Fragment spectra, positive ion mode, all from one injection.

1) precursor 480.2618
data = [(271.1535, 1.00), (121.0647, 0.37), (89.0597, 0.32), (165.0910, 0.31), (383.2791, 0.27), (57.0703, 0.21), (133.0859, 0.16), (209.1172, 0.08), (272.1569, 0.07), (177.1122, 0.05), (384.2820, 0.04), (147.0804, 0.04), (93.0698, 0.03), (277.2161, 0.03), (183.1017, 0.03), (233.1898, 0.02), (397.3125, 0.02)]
Likely formula C22H38O8S ([M+NH4]+, ion C22H42NO8S+). Class: Benzene and substituted derivatives. Retention 5.8 min.
Possible structures for C22H38O8S [M+NH4]+ (probability): CC(C)(C)CC(C)(C)c1ccc(OCCOCCOCCOCCOS(=O)(=O)O)cc1 (in silico), p=0.22; other, p=0.78
Assigned peaks: m/z 383.2791 C22H39O5+ (H3NO3S lost); m/z 271.1535 C14H23O5+; m/z 209.1172 C12H17O3+; m/z 177.1122 C8H17O4+; m/z 165.0910 C10H13O2+; m/z 133.0859 C6H13O3+; m/z 121.0647 C8H9O+; m/z 89.0597 C4H9O2+; m/z 57.0703 C4H9+

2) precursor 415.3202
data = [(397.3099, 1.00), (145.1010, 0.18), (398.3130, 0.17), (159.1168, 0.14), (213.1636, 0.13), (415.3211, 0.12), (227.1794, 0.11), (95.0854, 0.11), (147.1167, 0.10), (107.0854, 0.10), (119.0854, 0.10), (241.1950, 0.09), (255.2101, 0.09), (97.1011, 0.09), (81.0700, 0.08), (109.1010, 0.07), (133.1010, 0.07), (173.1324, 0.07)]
Ion formula C27H43O3+; adduct and structure open. Class: Steroids and steroid derivatives. Retention 5.8 min.
Assigned peaks: m/z 415.3211 precursor; m/z 397.3099 C27H41O2+ (H2O lost); m/z 255.2101 C19H27+; m/z 241.1950 C18H25+; m/z 227.1794 C17H23+; m/z 213.1636 C16H21+; m/z 173.1324 C13H17+; m/z 159.1168 C12H15+; m/z 147.1167 C11H15+; m/z 145.1010 C11H13+; m/z 133.1010 C10H13+; m/z 119.0854 C9H11+; m/z 109.1010 C8H13+; m/z 107.0854 C8H11+; m/z 97.1011 C7H13+; m/z 95.0854 C7H11+; m/z 81.0700 C6H9+

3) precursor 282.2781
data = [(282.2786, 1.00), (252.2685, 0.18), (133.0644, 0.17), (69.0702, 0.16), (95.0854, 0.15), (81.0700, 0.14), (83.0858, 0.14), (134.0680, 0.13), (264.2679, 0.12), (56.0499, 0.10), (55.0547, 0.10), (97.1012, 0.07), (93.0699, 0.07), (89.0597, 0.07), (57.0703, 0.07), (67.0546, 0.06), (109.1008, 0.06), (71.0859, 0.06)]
Ion formula C18H36NO+; adduct and structure open. Retention 5.8 min.
Assigned peaks: m/z 282.2786 precursor; m/z 264.2679 C18H34N+ (H2O lost); m/z 252.2685 C17H34N+ (CH2O lost); m/z 109.1008 C8H13+; m/z 97.1012 C7H13+; m/z 95.0854 C7H11+; m/z 93.0699 C7H9+; m/z 83.0858 C6H11+; m/z 81.0700 C6H9+; m/z 71.0859 C5H11+; m/z 69.0702 C5H9+; m/z 67.0546 C5H7+; m/z 57.0703 C4H9+; m/z 56.0499 C3H6N+; m/z 55.0547 C4H7+

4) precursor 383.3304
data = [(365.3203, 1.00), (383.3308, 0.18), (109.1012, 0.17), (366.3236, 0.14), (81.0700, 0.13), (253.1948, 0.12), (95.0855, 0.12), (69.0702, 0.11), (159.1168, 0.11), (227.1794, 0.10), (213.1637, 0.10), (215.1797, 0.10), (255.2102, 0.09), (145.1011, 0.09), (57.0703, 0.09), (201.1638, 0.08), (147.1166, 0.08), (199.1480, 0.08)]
Ion formula C27H43O+; adduct and structure open. Class: Steroids and steroid derivatives. Retention 5.8 min.
Assigned peaks: m/z 383.3308 precursor; m/z 365.3203 C27H41+ (H2O lost); m/z 255.2102 C19H27+; m/z 253.1948 C19H25+; m/z 227.1794 C17H23+; m/z 215.1797 C16H23+; m/z 213.1637 C16H21+; m/z 201.1638 C15H21+; m/z 199.1480 C15H19+; m/z 159.1168 C12H15+; m/z 147.1166 C11H15+; m/z 145.1011 C11H13+; m/z 109.1012 C8H13+; m/z 95.0855 C7H11+; m/z 81.0700 C6H9+; m/z 69.0702 C5H9+; m/z 57.0703 C4H9+

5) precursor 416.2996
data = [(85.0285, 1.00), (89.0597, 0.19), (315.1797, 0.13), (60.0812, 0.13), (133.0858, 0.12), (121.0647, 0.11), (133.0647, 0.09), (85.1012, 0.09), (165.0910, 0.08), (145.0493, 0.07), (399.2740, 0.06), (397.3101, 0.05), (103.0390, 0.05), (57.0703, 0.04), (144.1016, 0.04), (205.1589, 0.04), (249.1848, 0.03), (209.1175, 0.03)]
CAR 15:1;O2, C22H41NO6, [M+H]+; acylcarnitine by its class-specific fragments. Retention 5.8 min.
Assigned peaks: m/z 399.2740 C22H39O6+ (NH3 lost); m/z 315.1797 C16H27O6+; m/z 165.0910 C10H13O2+; m/z 145.0493 C6H9O4+; m/z 133.0647 C9H9O+; m/z 121.0647 C8H9O+; m/z 103.0390 C4H7O3+; m/z 85.1012 C6H13+; m/z 85.0285 C4H5O2+; m/z 60.0812 C3H10N+

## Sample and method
Organism or sample type: Homo sapiens
Mass spectrometer: Q Exactive
Preparation in this study: Fecal samples (200 mg in 1 ml) extracted and analysed by C18 reversed-phase UHPLC on a Thermo Q Exactive in positive mode.
Material: stool
Method: C18 RP UHPLC positive, Q Exactive
Treatment: stored in buffer
Study: Neurogerm Core buffer-stored samples.
Accession: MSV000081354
